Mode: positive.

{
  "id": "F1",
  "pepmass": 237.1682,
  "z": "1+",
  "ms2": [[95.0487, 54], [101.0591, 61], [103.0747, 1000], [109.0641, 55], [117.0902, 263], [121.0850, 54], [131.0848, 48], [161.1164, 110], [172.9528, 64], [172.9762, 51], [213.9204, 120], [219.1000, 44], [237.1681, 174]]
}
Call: Ion C11H25O5+, likely [M+H]+ of C11H24O5; structure open. Likely class: Organooxygen compounds. Confidence 0.99. Retention time: 3.6 min.
Peaks:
  95.0487: C6H7O+
  101.0591: C5H9O2+
  103.0747: C5H11O2+
  109.0641: C7H9O+
  117.0902: C6H13O2+
  121.0850: C5H13O3+
  161.1164: C8H17O3+ (loss of C3H8O2)
  237.1681: precursor

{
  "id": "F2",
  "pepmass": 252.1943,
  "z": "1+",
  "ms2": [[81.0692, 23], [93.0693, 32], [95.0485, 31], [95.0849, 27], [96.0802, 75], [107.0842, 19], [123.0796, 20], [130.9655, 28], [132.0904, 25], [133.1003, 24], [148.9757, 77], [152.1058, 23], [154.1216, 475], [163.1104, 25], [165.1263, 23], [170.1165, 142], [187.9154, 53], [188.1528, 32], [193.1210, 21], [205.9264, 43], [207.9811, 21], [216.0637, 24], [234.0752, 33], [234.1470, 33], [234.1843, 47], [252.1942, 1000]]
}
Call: Composition C15H26NO2+; not identified further. Confidence 0.99. Retention time: 3.6 min.
Peaks:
  81.0692: C6H9+
  93.0693: C7H9+
  95.0485: C6H7O+
  95.0849: C7H11+
  96.0802: C6H10N+
  107.0842: C8H11+
  123.0796: C8H11O+
  133.1003: C10H13+
  152.1058: C9H14NO+
  154.1216: C9H16NO+ (loss of C6H10O)
  163.1104: C11H15O+ (loss of C4H11NO)
  165.1263: C11H17O+ (loss of C4H9NO)
  170.1165: C9H16NO2+ (loss of C6H10)
  193.1210: C12H17O2+ (loss of C3H9N)
  234.1843: C15H24NO+ (loss of H2O)
  252.1942: precursor

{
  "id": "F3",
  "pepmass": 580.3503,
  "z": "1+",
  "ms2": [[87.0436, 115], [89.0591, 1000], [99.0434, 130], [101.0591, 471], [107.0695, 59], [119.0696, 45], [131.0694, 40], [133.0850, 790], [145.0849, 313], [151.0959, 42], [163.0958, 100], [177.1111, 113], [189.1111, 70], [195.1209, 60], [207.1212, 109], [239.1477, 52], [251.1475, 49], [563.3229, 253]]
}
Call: Ion C24H54NO14+, likely [M+NH4]+ of C24H50O14; structure open. Confidence 0.98. Retention time: 3.7 min.
Peaks:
  87.0436: C4H7O2+
  89.0591: C4H9O2+
  99.0434: C5H7O2+
  101.0591: C5H9O2+
  107.0695: C4H11O3+
  119.0696: C5H11O3+
  131.0694: C6H11O3+
  133.0850: C6H13O3+
  145.0849: C7H13O3+
  151.0959: C6H15O4+
  163.0958: C7H15O4+
  177.1111: C8H17O4+
  189.1111: C9H17O4+
  195.1209: C8H19O5+
  207.1212: C9H19O5+
  239.1477: C10H23O6+
  251.1475: C11H23O6+
  563.3229: C24H51O14+ (loss of NH3)
Ranked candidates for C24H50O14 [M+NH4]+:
  OCCOCCOCCOCCOCC(O)COCCOCC(O)COCCOCCOCCOCCO (in silico): 0.12
  not listed: 0.88

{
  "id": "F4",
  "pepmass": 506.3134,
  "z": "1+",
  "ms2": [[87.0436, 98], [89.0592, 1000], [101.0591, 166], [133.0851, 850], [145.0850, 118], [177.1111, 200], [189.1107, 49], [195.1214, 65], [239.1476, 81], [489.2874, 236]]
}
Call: Ion C21H48NO12+, likely [M+NH4]+ of C21H44O12; structure open. Confidence 0.99. Retention time: 3.7 min.
Peaks:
  87.0436: C4H7O2+
  89.0592: C4H9O2+
  101.0591: C5H9O2+
  133.0851: C6H13O3+
  145.0850: C7H13O3+
  177.1111: C8H17O4+
  189.1107: C9H17O4+
  195.1214: C8H19O5+
  239.1476: C10H23O6+
  489.2874: C21H45O12+ (loss of NH3)
Ranked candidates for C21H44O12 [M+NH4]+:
  OCCOCCOCCOCCOCCOCC(O)COCCOCCOCCOCCO (in silico): 0.06
  OCCOCCOCCOCCOCCOCCOCC(O)COCCOCCOCCO (in silico): 0.06
  not listed: 0.88

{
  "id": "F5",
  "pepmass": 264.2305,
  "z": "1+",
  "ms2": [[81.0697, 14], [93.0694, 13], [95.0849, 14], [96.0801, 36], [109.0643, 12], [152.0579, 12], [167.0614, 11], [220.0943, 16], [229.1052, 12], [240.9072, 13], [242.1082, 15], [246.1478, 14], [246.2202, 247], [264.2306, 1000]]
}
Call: Composition C17H30NO+; not identified further. Confidence 0.99. Retention time: 3.7 min.
Peaks:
  81.0697: C6H9+
  93.0694: C7H9+
  95.0849: C7H11+
  96.0801: C6H10N+
  109.0643: C7H9O+
  246.2202: C17H28N+ (loss of H2O)
  264.2306: precursor

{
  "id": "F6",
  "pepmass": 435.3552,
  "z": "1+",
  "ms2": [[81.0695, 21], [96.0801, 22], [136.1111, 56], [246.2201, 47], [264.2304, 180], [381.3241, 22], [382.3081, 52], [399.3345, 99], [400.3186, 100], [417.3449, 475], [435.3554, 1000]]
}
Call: Ion C26H47N2O3+, likely [M+H]+ of C26H46N2O3; structure open. Confidence 0.87. Retention time: 3.7 min.
Peaks:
  81.0695: C6H9+
  96.0801: C6H10N+
  136.1111: C9H14N+
  246.2201: C17H28N+
  264.2304: C17H30NO+
  381.3241: C26H41N2+ (loss of 3 H2O)
  382.3081: C26H40NO+ (loss of 2 H2O + NH3)
  399.3345: C26H43N2O+ (loss of 2 H2O)
  400.3186: C26H42NO2+ (loss of H2O + NH3)
  417.3449: C26H45N2O2+ (loss of H2O)
  435.3554: precursor
Ranked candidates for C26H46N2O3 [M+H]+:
  NCCC1CC(O)CCC1C=CC1CC(O)CC(C=CC2CCC(O)CC2CCN)C1: 0.16
  OC12CCCCC3CCN4CCCC(CCCCCCC5CCN(CCC1)C2O5)C4O3 (in silico): 0.03
  not listed: 0.81

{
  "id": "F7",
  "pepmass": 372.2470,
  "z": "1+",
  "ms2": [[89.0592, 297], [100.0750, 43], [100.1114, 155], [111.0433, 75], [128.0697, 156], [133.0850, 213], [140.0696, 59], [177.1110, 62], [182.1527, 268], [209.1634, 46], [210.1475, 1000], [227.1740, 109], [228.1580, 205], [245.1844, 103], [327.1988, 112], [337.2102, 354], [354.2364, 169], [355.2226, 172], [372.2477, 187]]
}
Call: Ion C18H34N3O5+, likely [M+H]+ of C18H33N3O5; structure open. Confidence 0.75. Retention time: 3.8 min.
Peaks:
  100.0750: C5H10NO+
  100.1114: C6H14N+
  111.0433: C6H7O2+
  128.0697: C6H10NO2+
  140.0696: C7H10NO2+
  182.1527: C11H20NO+
  209.1634: C12H21N2O+
  210.1475: C12H20NO2+
  227.1740: C12H23N2O2+
  228.1580: C12H22NO3+
  245.1844: C12H25N2O3+
  337.2102: C18H29N2O4+ (loss of H2O + NH3)
  354.2364: C18H32N3O4+ (loss of H2O)
  372.2477: precursor

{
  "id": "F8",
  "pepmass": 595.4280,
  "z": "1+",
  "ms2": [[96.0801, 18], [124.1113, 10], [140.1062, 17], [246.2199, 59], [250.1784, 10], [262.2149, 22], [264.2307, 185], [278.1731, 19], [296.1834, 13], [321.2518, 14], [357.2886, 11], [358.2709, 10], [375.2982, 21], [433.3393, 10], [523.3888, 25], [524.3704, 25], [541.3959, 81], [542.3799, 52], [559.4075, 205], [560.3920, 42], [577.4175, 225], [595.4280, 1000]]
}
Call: Composition C33H59N2O7+; not identified further. Confidence 0.98. Retention time: 3.8 min.
Peaks:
  96.0801: C6H10N+
  124.1113: C8H14N+
  140.1062: C8H14NO+
  246.2199: C17H28N+
  250.1784: C15H24NO2+
  262.2149: C17H28NO+
  264.2307: C17H30NO+
  278.1731: C16H24NO3+
  296.1834: C16H26NO4+
  321.2518: C19H33N2O2+
  357.2886: C23H37N2O+
  358.2709: C23H36NO2+
  375.2982: C23H39N2O2+
  433.3393: C26H45N2O3+
  524.3704: C33H50NO4+ (loss of H9NO3)
  541.3959: C33H53N2O4+ (loss of 3 H2O)
  542.3799: C33H52NO5+ (loss of 2 H2O + NH3)
  559.4075: C33H55N2O5+ (loss of 2 H2O)
  560.3920: C33H54NO6+ (loss of H2O + NH3)
  577.4175: C33H57N2O6+ (loss of H2O)
  595.4280: precursor

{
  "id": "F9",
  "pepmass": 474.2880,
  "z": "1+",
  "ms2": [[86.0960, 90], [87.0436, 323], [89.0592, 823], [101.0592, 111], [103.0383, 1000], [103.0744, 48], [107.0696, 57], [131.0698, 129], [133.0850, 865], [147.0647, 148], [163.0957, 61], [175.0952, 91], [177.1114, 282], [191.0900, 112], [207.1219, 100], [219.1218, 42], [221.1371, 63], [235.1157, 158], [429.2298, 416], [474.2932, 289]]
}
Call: Ion C20H44NO11+, likely [M+NH4]+ of C20H40O11; structure open. Confidence 0.97. Retention time: 3.8 min.
Peaks:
  87.0436: C4H7O2+
  89.0592: C4H9O2+
  101.0592: C5H9O2+
  103.0383: C4H7O3+
  103.0744: C5H11O2+
  107.0696: C4H11O3+
  131.0698: C6H11O3+
  133.0850: C6H13O3+
  147.0647: C6H11O4+
  163.0957: C7H15O4+
  175.0952: C8H15O4+
  177.1114: C8H17O4+
  191.0900: C8H15O5+
  207.1219: C9H19O5+
  219.1218: C10H19O5+
  221.1371: C10H21O5+
  235.1157: C10H19O6+
  429.2298: C18H37O11+ (loss of C2H7N)
  474.2932: precursor
Ranked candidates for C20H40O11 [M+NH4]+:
  CCOC(=O)COCCOCCOCCOCCOCCOCCOCCOCCO (in silico): 0.19
  not listed: 0.81

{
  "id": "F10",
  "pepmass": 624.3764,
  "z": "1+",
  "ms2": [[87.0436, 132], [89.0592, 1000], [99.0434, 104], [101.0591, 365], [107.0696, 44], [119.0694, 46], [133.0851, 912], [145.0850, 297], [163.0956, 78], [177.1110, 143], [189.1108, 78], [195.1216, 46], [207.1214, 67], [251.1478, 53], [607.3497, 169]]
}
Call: Ion C26H58NO15+, likely [M+NH4]+ of C26H54O15; structure open. Confidence 0.96. Retention time: 3.8 min.
Peaks:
  87.0436: C4H7O2+
  89.0592: C4H9O2+
  99.0434: C5H7O2+
  101.0591: C5H9O2+
  107.0696: C4H11O3+
  119.0694: C5H11O3+
  133.0851: C6H13O3+
  145.0850: C7H13O3+
  163.0956: C7H15O4+
  177.1110: C8H17O4+
  189.1108: C9H17O4+
  195.1216: C8H19O5+
  207.1214: C9H19O5+
  251.1478: C11H23O6+
  607.3497: C26H55O15+ (loss of NH3)

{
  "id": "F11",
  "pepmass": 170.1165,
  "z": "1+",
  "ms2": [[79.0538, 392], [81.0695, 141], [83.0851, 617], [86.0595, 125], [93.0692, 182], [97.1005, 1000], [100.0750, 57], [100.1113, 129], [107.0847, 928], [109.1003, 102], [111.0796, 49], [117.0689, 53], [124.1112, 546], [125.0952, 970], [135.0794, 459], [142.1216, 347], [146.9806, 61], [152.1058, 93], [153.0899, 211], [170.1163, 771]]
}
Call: Composition C9H16NO2+; not identified further. Confidence 1.00. Retention time: 3.8 min.
Peaks:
  79.0538: C6H7+ (loss of C3H9NO2)
  81.0695: C6H9+ (loss of C3H7NO2)
  83.0851: C6H11+ (loss of C3H5NO2)
  86.0595: C4H8NO+ (loss of C5H8O)
  93.0692: C7H9+ (loss of C2H7NO2)
  97.1005: C7H13+ (loss of C2H3NO2)
  100.0750: C5H10NO+ (loss of C4H6O)
  100.1113: C6H14N+ (loss of C3H2O2)
  107.0847: C8H11+ (loss of CH5NO2)
  109.1003: C8H13+ (loss of CH3NO2)
  111.0796: C7H11O+ (loss of C2H5NO)
  117.0689: C9H9+ (loss of 2 H2O + NH3)
  124.1112: C8H14N+ (loss of CH2O2)
  125.0952: C8H13O+ (loss of CH3NO)
  135.0794: C9H11O+ (loss of H2O + NH3)
  142.1216: C8H16NO+ (loss of CO)
  152.1058: C9H14NO+ (loss of H2O)
  153.0899: C9H13O2+ (loss of NH3)
  170.1163: precursor

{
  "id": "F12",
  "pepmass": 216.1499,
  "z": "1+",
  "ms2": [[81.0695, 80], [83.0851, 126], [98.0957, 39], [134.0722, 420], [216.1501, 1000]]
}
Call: Ion C12H23ClN+, likely [M+H]+ of C12H22ClN; structure open. Confidence 0.99. Retention time: 3.9 min.
Peaks:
  81.0695: C6H9+
  83.0851: C6H11+
  98.0957: C6H12N+
  134.0722: C6H13ClN+ (loss of C6H10)
  216.1501: precursor
Ranked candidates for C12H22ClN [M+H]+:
  2-chloro-N-cyclohexylcyclohexan-1-amine, ClC1CCCCC1NC1CCCCC1: 0.36
  4-chloro-N-cyclohexylcyclohexan-1-amine, ClC1CCC(NC2CCCCC2)CC1: 0.06
  N-[(3-chlorocyclopentyl)methyl]cyclohexanamine, ClC1CCC(CNC2CCCCC2)C1: 0.05
  N-[(2-chlorocyclopentyl)methyl]cyclohexanamine, ClC1CCCC1CNC1CCCCC1: 0.04
  not listed: 0.49

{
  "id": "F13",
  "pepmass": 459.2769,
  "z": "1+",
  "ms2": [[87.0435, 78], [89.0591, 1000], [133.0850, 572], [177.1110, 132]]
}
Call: Composition C20H43O11+; not identified further. Confidence 0.99. Retention time: 3.9 min.
Peaks:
  87.0435: C4H7O2+
  89.0591: C4H9O2+
  133.0850: C6H13O3+
  177.1110: C8H17O4+

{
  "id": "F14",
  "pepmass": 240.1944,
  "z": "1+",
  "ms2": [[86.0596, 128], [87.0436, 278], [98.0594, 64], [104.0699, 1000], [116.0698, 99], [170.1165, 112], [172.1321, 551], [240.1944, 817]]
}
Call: Composition C14H26NO2+; not identified further. Confidence 1.00. Retention time: 4.0 min.
Peaks:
  86.0596: C4H8NO+
  87.0436: C4H7O2+
  98.0594: C5H8NO+
  104.0699: C4H10NO2+
  116.0698: C5H10NO2+
  170.1165: C9H16NO2+ (loss of C5H10)
  172.1321: C9H18NO2+ (loss of C5H8)
  240.1944: precursor

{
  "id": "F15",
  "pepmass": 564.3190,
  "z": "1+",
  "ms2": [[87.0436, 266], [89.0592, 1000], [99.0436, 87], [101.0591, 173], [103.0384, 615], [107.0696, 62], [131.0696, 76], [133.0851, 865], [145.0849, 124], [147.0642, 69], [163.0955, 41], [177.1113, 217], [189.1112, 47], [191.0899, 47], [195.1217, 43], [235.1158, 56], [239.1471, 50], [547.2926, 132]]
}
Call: Ion C23H50NO14+, likely [M+NH4]+ of C23H46O14; structure open. Likely class: Glycerolipids. Confidence 0.99. Retention time: 4.0 min.
Peaks:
  87.0436: C4H7O2+
  89.0592: C4H9O2+
  99.0436: C5H7O2+
  101.0591: C5H9O2+
  103.0384: C4H7O3+
  107.0696: C4H11O3+
  131.0696: C6H11O3+
  133.0851: C6H13O3+
  145.0849: C7H13O3+
  147.0642: C6H11O4+
  163.0955: C7H15O4+
  177.1113: C8H17O4+
  189.1112: C9H17O4+
  191.0899: C8H15O5+
  195.1217: C8H19O5+
  235.1158: C10H19O6+
  239.1471: C10H23O6+
  547.2926: C23H47O14+ (loss of NH3)

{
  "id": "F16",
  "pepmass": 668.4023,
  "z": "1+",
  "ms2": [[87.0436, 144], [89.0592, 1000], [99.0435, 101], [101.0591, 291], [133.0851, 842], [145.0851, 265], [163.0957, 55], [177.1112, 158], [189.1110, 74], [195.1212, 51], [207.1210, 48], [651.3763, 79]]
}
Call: Ion C28H62NO16+, likely [M+NH4]+ of C28H58O16; structure open. Confidence 0.96. Retention time: 4.0 min.
Peaks:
  87.0436: C4H7O2+
  89.0592: C4H9O2+
  99.0435: C5H7O2+
  101.0591: C5H9O2+
  133.0851: C6H13O3+
  145.0851: C7H13O3+
  163.0957: C7H15O4+
  177.1112: C8H17O4+
  189.1110: C9H17O4+
  195.1212: C8H19O5+
  207.1210: C9H19O5+
  651.3763: C28H59O16+ (loss of NH3)

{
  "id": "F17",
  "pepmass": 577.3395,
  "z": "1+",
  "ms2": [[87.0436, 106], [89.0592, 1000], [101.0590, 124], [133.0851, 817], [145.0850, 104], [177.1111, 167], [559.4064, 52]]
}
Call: Ion C25H53O14+, likely [M+H]+ of C25H52O14; structure open. Confidence 0.92. Retention time: 4.0 min.
Peaks:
  87.0436: C4H7O2+
  89.0592: C4H9O2+
  101.0590: C5H9O2+
  133.0851: C6H13O3+
  145.0850: C7H13O3+
  177.1111: C8H17O4+

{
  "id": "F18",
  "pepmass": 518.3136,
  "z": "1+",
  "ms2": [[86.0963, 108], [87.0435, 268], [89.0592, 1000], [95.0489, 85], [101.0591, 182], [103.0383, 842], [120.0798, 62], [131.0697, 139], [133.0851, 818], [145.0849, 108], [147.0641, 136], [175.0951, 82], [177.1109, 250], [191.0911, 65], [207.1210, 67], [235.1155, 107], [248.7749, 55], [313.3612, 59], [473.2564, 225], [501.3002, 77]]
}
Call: Ion C22H48NO12+, likely [M+NH4]+ of C22H44O12; structure open. Confidence 0.92. Retention time: 4.0 min.
Peaks:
  87.0435: C4H7O2+
  89.0592: C4H9O2+
  95.0489: C6H7O+
  101.0591: C5H9O2+
  103.0383: C4H7O3+
  131.0697: C6H11O3+
  133.0851: C6H13O3+
  145.0849: C7H13O3+
  147.0641: C6H11O4+
  175.0951: C8H15O4+
  177.1109: C8H17O4+
  191.0911: C8H15O5+
  207.1210: C9H19O5+
  235.1155: C10H19O6+
  473.2564: C20H41O12+ (loss of C2H7N)
Ranked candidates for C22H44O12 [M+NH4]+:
  CCOC(=O)COCCOCCOCCOCCOCCOCCOCCOCCOCCO (in silico): 0.20
  COC(=O)CCOCCOCCOCCOCCOCCOCCOCCOCCOCCO: 0.03
  not listed: 0.77

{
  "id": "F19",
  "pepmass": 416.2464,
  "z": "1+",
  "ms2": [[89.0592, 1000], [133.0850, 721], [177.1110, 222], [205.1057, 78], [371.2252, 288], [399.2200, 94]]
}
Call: Ion C17H38NO10+, likely [M+NH4]+ of C17H34O10; structure open. Confidence 0.93. Retention time: 4.1 min.
Peaks:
  89.0592: C4H9O2+
  133.0850: C6H13O3+
  177.1110: C8H17O4+
  205.1057: C9H17O5+
  371.2252: C16H35O9+ (loss of CH3NO)
  399.2200: C17H35O10+ (loss of NH3)
Ranked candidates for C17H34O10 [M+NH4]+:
  O=COCCOCCOCCOCCOCCOCCOCCOCCO (in silico): 0.20
  not listed: 0.80

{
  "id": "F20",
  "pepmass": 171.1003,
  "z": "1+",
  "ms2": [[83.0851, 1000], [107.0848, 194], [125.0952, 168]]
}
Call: Composition C9H15O3+; not identified further. Confidence 1.00. Retention time: 4.1 min.
Peaks:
  83.0851: C6H11+ (loss of C3H4O3)
  107.0848: C8H11+ (loss of CH2O2 + H2O)
  125.0952: C8H13O+ (loss of CH2O2)

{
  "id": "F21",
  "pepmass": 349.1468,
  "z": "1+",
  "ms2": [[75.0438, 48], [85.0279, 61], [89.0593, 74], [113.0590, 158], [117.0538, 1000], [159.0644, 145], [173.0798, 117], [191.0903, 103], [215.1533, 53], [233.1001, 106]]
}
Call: Best ion formula, uncertain: C15H25O9+. Confidence 0.85. Retention time: 4.1 min.
Peaks:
  75.0438: C3H7O2+
  85.0279: C4H5O2+
  89.0593: C4H9O2+
  113.0590: C6H9O2+
  117.0538: C5H9O3+
  159.0644: C7H11O4+
  173.0798: C8H13O4+
  191.0903: C8H15O5+
  233.1001: C10H17O6+

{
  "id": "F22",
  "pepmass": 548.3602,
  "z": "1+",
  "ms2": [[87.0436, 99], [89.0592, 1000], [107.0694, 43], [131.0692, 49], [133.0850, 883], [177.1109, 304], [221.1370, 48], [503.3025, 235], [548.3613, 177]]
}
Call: Ion C24H54NO12+, likely [M+NH4]+ of C24H50O12; structure open. Confidence 0.94. Retention time: 4.1 min.
Peaks:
  87.0436: C4H7O2+
  89.0592: C4H9O2+
  107.0694: C4H11O3+
  131.0692: C6H11O3+
  133.0850: C6H13O3+
  177.1109: C8H17O4+
  221.1370: C10H21O5+
  503.3025: C22H47O12+ (loss of C2H7N)
  548.3613: precursor
Ranked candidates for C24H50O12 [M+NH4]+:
  CCOCCOCCOCCOCCOCCOCCOCCOCCOCCOCCOCCO (in silico): 0.13
  not listed: 0.87

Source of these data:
Source given for the study: environmental samples
Acquired on: Q Exactive
Preparation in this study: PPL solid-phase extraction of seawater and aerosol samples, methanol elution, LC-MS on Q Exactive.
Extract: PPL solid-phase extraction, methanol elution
Time: bloom 2B
Title: IIN - MART2018 Sea Spray Aerosol
Tags: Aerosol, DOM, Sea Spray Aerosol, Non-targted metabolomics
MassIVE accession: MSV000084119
